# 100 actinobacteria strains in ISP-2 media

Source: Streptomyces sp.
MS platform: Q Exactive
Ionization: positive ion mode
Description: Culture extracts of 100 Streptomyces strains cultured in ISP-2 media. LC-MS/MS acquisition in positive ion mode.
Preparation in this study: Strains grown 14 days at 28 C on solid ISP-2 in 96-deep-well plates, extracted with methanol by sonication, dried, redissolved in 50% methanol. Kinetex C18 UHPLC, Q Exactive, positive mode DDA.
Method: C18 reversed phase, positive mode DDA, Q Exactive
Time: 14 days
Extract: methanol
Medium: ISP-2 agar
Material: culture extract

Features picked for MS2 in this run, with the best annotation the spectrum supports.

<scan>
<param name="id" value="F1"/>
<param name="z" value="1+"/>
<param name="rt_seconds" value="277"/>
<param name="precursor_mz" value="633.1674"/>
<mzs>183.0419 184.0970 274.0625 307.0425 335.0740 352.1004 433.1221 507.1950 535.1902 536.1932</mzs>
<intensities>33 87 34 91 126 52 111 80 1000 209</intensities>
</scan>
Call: Not annotated.

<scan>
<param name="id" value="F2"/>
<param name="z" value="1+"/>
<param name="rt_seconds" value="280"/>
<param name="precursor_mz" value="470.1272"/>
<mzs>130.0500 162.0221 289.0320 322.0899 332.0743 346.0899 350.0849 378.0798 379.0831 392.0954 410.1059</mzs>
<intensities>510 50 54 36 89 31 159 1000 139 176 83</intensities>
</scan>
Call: No confident match or formula.

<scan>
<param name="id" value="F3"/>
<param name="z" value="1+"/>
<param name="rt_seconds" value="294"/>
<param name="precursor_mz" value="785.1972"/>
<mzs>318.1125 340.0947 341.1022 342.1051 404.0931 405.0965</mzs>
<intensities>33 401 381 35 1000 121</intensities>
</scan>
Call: No confident match or formula.

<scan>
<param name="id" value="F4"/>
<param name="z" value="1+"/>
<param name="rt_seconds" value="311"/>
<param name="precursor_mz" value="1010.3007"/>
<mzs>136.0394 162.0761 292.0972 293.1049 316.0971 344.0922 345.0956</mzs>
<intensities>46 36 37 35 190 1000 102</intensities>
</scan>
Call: No annotation.

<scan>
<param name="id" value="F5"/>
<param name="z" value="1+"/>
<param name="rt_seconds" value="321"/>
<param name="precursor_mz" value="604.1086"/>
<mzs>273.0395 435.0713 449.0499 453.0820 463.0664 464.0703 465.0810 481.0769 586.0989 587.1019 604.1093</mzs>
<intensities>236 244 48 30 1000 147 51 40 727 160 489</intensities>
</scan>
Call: The ion is C30H22NO13+.
Peak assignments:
604.1093 precursor
586.0989 C30H20NO12+
481.0769 C24H17O11+
465.0810 C24H17O10+
463.0664 C24H15O10+
449.0499 C23H13O10+
435.0713 C23H15O9+
273.0395 C14H9O6+

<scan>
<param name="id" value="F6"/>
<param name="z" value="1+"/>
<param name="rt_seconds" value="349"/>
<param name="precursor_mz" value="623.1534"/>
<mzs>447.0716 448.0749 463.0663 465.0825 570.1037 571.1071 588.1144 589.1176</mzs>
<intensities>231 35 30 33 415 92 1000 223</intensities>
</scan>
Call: Unassigned.

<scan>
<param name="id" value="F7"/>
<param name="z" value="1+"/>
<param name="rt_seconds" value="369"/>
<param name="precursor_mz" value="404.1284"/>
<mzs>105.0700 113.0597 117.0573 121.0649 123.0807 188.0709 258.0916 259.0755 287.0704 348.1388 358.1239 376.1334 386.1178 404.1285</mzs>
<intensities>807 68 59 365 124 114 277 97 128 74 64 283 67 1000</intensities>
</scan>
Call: Formula only (level 4): ion C27H18NO3+; adduct uncertain.
Peak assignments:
404.1285 precursor
386.1178 C27H16NO2+
376.1334 C26H18NO2+
358.1239 C26H16NO+
348.1388 C25H18NO+
287.0704 C19H11O3+
259.0755 C18H11O2+
258.0916 C18H12NO+
188.0709 C11H10NO2+
